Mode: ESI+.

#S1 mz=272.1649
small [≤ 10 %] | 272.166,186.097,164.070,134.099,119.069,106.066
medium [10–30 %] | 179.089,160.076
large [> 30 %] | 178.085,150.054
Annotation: Ion C17H22NO2+, likely [M+H]+ of C17H21NO2; structure open. (p = 0.93). RT = 488 s.
Fragment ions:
- m/z 106.066 C7H8N+
- m/z 150.054 C8H8NO2+
- m/z 160.076 C10H10NO+
- m/z 164.070 C9H10NO2+
- m/z 178.085 C10H12NO2+ (loss of C7H10)
- m/z 272.166 precursor
Possible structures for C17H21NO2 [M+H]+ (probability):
- ethyl 4-(2-bicyclo[2.2.1]hept-5-enylmethylamino)benzoate, CCOC(=O)c1ccc(NCC2CC3C=CC2C3)cc1 (32%)
- ethyl 3-(2-bicyclo[2.2.1]hept-5-enylmethylamino)benzoate, CCOC(=O)c1cccc(NCC2CC3C=CC2C3)c1 (4%)
- something else (64%)

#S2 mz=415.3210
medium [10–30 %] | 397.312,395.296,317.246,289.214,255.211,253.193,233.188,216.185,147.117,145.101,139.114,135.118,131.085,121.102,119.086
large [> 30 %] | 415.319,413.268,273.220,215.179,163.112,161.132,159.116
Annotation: Ion formula C27H43O3+; adduct and structure open. (p = 1.00). RT = 479 s.
Fragment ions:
- m/z 119.086 C9H11+
- m/z 121.102 C9H13+
- m/z 131.085 C10H11+
- m/z 145.101 C11H13+
- m/z 147.117 C11H15+
- m/z 159.116 C12H15+
- m/z 161.132 C12H17+
- m/z 163.112 C11H15O+
- m/z 215.179 C16H23+
- m/z 233.188 C16H25O+
- m/z 253.193 C19H25+
- m/z 255.211 C19H27+
- m/z 273.220 C19H29O+
- m/z 289.214 C19H29O2+
- m/z 317.246 C21H33O2+ (loss of C6H10O)
- m/z 397.312 C27H41O2+ (loss of H2O)
- m/z 415.319 precursor

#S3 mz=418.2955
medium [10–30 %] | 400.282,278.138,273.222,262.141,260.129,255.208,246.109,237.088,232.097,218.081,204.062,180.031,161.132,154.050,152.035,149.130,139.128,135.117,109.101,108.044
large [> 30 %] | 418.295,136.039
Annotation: Ion formula probably C25H40NO4+. (p = 0.86). RT = 750 s.
Fragment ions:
- m/z 108.044 C6H6NO+
- m/z 109.101 C8H13+
- m/z 135.117 C10H15+
- m/z 136.039 C7H6NO2+
- m/z 152.035 C7H6NO3+
- m/z 154.050 C7H8NO3+
- m/z 161.132 C12H17+
- m/z 218.081 C12H12NO3+
- m/z 232.097 C13H14NO3+
- m/z 255.208 C19H27+
- m/z 260.129 C15H18NO3+
- m/z 273.222 C19H29O+
- m/z 278.138 C15H20NO4+
- m/z 400.282 C25H38NO3+ (loss of H2O)
- m/z 418.295 precursor

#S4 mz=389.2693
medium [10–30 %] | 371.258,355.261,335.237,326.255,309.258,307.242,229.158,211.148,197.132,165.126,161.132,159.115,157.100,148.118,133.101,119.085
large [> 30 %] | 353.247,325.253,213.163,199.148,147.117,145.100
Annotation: Ion formula C24H37O4+; adduct and structure open. (p = 1.00). RT = 481 s.
Fragment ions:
- m/z 119.085 C9H11+
- m/z 133.101 C10H13+
- m/z 145.100 C11H13+
- m/z 147.117 C11H15+
- m/z 157.100 C12H13+
- m/z 161.132 C12H17+
- m/z 165.126 C11H17O+
- m/z 197.132 C15H17+
- m/z 199.148 C15H19+
- m/z 211.148 C16H19+
- m/z 213.163 C16H21+
- m/z 229.158 C16H21O+
- m/z 307.242 C23H31+ (loss of CH6O4)
- m/z 309.258 C23H33+ (loss of CH4O4)
- m/z 325.253 C23H33O+ (loss of CH2O2 + H2O)
- m/z 335.237 C24H31O+ (loss of 3 H2O)
- m/z 353.247 C24H33O2+ (loss of 2 H2O)
- m/z 371.258 C24H35O3+ (loss of H2O)

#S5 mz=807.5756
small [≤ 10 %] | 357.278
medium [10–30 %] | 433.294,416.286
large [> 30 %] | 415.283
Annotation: Ion formula C48H80NaO8+; adduct and structure open. (p = 0.97). RT = 503 s

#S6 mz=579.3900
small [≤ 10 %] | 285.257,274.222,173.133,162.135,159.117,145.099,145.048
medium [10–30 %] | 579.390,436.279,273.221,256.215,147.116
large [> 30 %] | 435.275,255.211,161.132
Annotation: C33H54O8, [M+H]+: Timosaponin a1 or an isomer (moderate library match). CC1CCC2(OC1)OC1CC3C4CCC5CC(OC6OC(CO)C(O)C(O)C6O)CCC5(C)C4CCC3(C)C1C2C. RT = 484 s.
Fragment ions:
- m/z 147.116 C11H15+
- m/z 159.117 C12H15+
- m/z 161.132 C12H17+
- m/z 173.133 C13H17+
- m/z 255.211 C19H27+
- m/z 273.221 C19H29O+
- m/z 285.257 C21H33+
- m/z 435.275 C25H39O6+
- m/z 579.390 precursor

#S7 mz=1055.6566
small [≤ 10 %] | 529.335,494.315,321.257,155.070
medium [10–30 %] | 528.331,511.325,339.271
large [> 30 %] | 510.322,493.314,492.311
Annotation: Ion formula C62H91N2O12+; adduct and structure open. (p = 0.92). RT = 495 s.
Fragment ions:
- m/z 155.070 C8H11O3+
- m/z 321.257 C24H33+
- m/z 510.322 C31H44NO5+

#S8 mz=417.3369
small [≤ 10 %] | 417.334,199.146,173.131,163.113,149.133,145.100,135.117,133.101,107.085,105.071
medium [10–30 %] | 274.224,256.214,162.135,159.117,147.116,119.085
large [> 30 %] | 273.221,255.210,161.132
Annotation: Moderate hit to Tigogenin, CC1CCC2(OC1)OC1CC3C4CCC5CC(O)CCC5(C)C4CCC3(C)C1C2C; C27H44O3 as [M+H]+. The formula is firmer than the structure. RT = 483 s.
Fragment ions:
- m/z 105.071 C8H9+
- m/z 107.085 C8H11+
- m/z 119.085 C9H11+
- m/z 133.101 C10H13+
- m/z 135.117 C10H15+
- m/z 145.100 C11H13+
- m/z 147.116 C11H15+
- m/z 149.133 C11H17+
- m/z 159.117 C12H15+
- m/z 161.132 C12H17+
- m/z 199.146 C15H19+
- m/z 255.210 C19H27+
- m/z 273.221 C19H29O+
- m/z 417.334 precursor

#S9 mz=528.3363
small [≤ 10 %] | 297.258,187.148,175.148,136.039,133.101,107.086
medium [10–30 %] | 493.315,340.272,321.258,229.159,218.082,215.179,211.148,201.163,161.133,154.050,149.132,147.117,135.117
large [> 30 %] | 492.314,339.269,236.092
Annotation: Ion formula C31H46NO6+; adduct and structure open. Likely class: Steroids and steroid derivatives. (p = 0.98). RT = 528 s.
Fragment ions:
- m/z 107.086 C8H11+
- m/z 133.101 C10H13+
- m/z 135.117 C10H15+
- m/z 136.039 C7H6NO2+
- m/z 147.117 C11H15+
- m/z 149.132 C11H17+
- m/z 154.050 C7H8NO3+
- m/z 161.133 C12H17+
- m/z 175.148 C13H19+
- m/z 187.148 C14H19+
- m/z 201.163 C15H21+
- m/z 211.148 C16H19+
- m/z 215.179 C16H23+
- m/z 218.082 C12H12NO3+
- m/z 229.159 C16H21O+
- m/z 236.092 C12H14NO4+
- m/z 297.258 C22H33+
- m/z 321.258 C24H33+
- m/z 339.269 C24H35O+
- m/z 492.314 C31H42NO4+ (loss of 2 H2O)

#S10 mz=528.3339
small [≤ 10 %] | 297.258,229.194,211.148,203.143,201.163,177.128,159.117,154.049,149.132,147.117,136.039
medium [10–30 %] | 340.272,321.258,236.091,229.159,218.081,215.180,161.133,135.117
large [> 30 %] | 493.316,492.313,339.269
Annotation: Ion C31H46NO6+, likely [M+H]+ of C31H45NO6; structure open. Likely class: Steroids and steroid derivatives. (p = 0.98). RT = 526 s.
Fragment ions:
- m/z 135.117 C10H15+
- m/z 136.039 C7H6NO2+
- m/z 147.117 C11H15+
- m/z 149.132 C11H17+
- m/z 154.049 C7H8NO3+
- m/z 159.117 C12H15+
- m/z 161.133 C12H17+
- m/z 177.128 C12H17O+
- m/z 201.163 C15H21+
- m/z 203.143 C14H19O+
- m/z 211.148 C16H19+
- m/z 215.180 C16H23+
- m/z 218.081 C12H12NO3+
- m/z 229.159 C16H21O+
- m/z 229.194 C17H25+
- m/z 236.091 C12H14NO4+
- m/z 297.258 C22H33+
- m/z 321.258 C24H33+
- m/z 339.269 C24H35O+
- m/z 492.313 C31H42NO4+ (loss of 2 H2O)
Possible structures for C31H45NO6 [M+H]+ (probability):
- CC(CCC(=O)Nc1ccc(O)c(C(=O)O)c1)C1CCC2C3CCC4CC(O)CCC4(C)C3CC(O)C12C (in silico) (18%)
- CC(CCC(=O)Nc1ccc(O)c(C(=O)O)c1)C1CCC2C3C(O)CC4CC(O)CCC4(C)C3CCC12C (6%)
- something else (76%)

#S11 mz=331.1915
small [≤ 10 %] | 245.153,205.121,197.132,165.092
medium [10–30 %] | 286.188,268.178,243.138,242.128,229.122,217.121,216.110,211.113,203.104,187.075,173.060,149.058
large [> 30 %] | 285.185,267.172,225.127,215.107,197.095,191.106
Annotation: C20H26O4, seen as [M+H]+. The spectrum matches carnosol, CC(C)c1cc2c(c(O)c1O)C13CCCC(C)(C)C1CC2OC3=O (MSI level 2). RT = 520 s.
Fragment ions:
- m/z 149.058 C9H9O2+
- m/z 165.092 C10H13O2+
- m/z 173.060 C11H9O2+
- m/z 187.075 C12H11O2+
- m/z 191.106 C12H15O2+
- m/z 197.095 C14H13O+
- m/z 197.132 C15H17+
- m/z 205.121 C13H17O2+
- m/z 211.113 C15H15O+
- m/z 215.107 C14H15O2+
- m/z 217.121 C14H17O2+
- m/z 225.127 C16H17O+
- m/z 229.122 C15H17O2+
- m/z 243.138 C16H19O2+ (loss of C4H8O2)
- m/z 245.153 C16H21O2+ (loss of C4H6O2)
- m/z 267.172 C19H23O+ (loss of CH2O2 + H2O)
- m/z 285.185 C19H25O2+ (loss of CH2O2)

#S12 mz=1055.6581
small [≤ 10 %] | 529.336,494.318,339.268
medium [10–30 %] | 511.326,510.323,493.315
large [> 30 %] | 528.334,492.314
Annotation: Ion formula C62H91N2O12+; adduct and structure open. (p = 0.92). RT = 528 s.
Fragment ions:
- m/z 339.268 C24H35O+
- m/z 492.314 C24H46NO9+
Possible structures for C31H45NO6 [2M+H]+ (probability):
- CC(CCC(=O)Nc1ccc(O)c(C(=O)O)c1)C1CCC2C3CCC4CC(O)CCC4(C)C3CC(O)C12C (in silico) (18%)
- CC(CCC(=O)Nc1ccc(O)c(C(=O)O)c1)C1CCC2C3C(O)CC4CC(O)CCC4(C)C3CCC12C (6%)
- something else (76%)

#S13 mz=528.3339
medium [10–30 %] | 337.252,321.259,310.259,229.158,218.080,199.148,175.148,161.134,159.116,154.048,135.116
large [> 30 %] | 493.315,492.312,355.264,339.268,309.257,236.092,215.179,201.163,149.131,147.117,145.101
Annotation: Ion formula C31H46NO6+; adduct and structure open. (p = 0.91). RT = 497 s.
Fragment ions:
- m/z 135.116 C10H15+
- m/z 145.101 C11H13+
- m/z 147.117 C11H15+
- m/z 149.131 C11H17+
- m/z 154.048 C7H8NO3+
- m/z 159.116 C12H15+
- m/z 175.148 C13H19+
- m/z 199.148 C15H19+
- m/z 201.163 C15H21+
- m/z 215.179 C16H23+
- m/z 218.080 C12H12NO3+
- m/z 229.158 C16H21O+
- m/z 236.092 C12H14NO4+
- m/z 309.257 C23H33+
- m/z 321.259 C24H33+
- m/z 337.252 C24H33O+
- m/z 339.268 C24H35O+
- m/z 355.264 C24H35O2+
- m/z 492.312 C31H42NO4+ (loss of 2 H2O)

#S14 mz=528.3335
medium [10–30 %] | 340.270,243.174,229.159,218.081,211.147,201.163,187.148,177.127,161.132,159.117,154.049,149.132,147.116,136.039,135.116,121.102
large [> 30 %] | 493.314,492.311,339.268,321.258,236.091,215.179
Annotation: Ion C31H46NO6+, likely [M+H]+ of C31H45NO6; structure open. (p = 0.98). RT = 494 s.
Fragment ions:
- m/z 121.102 C9H13+
- m/z 135.116 C10H15+
- m/z 136.039 C7H6NO2+
- m/z 147.116 C11H15+
- m/z 149.132 C11H17+
- m/z 154.049 C7H8NO3+
- m/z 159.117 C12H15+
- m/z 161.132 C12H17+
- m/z 177.127 C12H17O+
- m/z 187.148 C14H19+
- m/z 201.163 C15H21+
- m/z 211.147 C16H19+
- m/z 215.179 C16H23+
- m/z 218.081 C12H12NO3+
- m/z 229.159 C16H21O+
- m/z 236.091 C12H14NO4+
- m/z 243.174 C17H23O+
- m/z 321.258 C24H33+
- m/z 339.268 C24H35O+
- m/z 492.311 C31H42NO4+ (loss of 2 H2O)
Possible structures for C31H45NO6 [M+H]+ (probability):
- CC(CCC(=O)Nc1ccc(O)c(C(=O)O)c1)C1CCC2C3CCC4CC(O)CCC4(C)C3CC(O)C12C (in silico) (18%)
- CC(CCC(=O)Nc1ccc(O)c(C(=O)O)c1)C1CCC2C3C(O)CC4CC(O)CCC4(C)C3CCC12C (6%)
- something else (76%)

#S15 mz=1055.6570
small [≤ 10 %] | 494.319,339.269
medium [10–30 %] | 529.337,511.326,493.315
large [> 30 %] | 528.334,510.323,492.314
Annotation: Ion formula C62H91N2O12+; adduct and structure open. (p = 0.92). RT = 527 s.
Fragment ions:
- m/z 339.269 C24H35O+

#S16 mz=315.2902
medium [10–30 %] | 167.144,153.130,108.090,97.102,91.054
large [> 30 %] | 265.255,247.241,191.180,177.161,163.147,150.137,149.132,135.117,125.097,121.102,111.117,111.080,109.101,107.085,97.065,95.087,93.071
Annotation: Ion C19H39O3+, likely [M+H]+ of C19H38O3; structure open. (p = 0.97). RT = 723 s.
Fragment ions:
- m/z 91.054 C7H7+
- m/z 93.071 C7H9+
- m/z 97.065 C6H9O+
- m/z 97.102 C7H13+
- m/z 107.085 C8H11+
- m/z 109.101 C8H13+
- m/z 111.080 C7H11O+
- m/z 111.117 C8H15+
- m/z 121.102 C9H13+
- m/z 135.117 C10H15+
- m/z 149.132 C11H17+
- m/z 163.147 C12H19+
- m/z 247.241 C18H31+ (loss of CH8O3)

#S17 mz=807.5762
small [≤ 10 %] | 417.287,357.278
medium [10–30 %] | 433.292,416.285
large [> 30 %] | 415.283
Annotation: Ion formula C48H80NaO8+; adduct and structure open. (p = 0.97). RT = 504 s

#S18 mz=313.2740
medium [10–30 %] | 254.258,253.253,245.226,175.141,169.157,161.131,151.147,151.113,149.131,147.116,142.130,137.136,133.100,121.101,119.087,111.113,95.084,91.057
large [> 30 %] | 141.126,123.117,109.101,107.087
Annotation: Ion C19H37O3+, likely [M+H]+ of C19H36O3; structure open. (p = 0.91). RT = 739 s.
Fragment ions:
- m/z 109.101 C8H13+
- m/z 121.101 C9H13+
- m/z 123.117 C9H15+
- m/z 133.100 C10H13+
- m/z 141.126 C9H17O+
- m/z 147.116 C11H15+
- m/z 149.131 C11H17+
- m/z 151.147 C11H19+
- m/z 245.226 C18H29+ (loss of CH8O3)
- m/z 253.253 C17H33O+ (loss of C2H4O2)

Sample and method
Listed for the study as a whole: Homo sapiens, Rattus norvegicus
Acquired on: maXis
Preparation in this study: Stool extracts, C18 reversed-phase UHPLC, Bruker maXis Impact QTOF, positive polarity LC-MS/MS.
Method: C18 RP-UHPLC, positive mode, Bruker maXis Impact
Material: stool
Study: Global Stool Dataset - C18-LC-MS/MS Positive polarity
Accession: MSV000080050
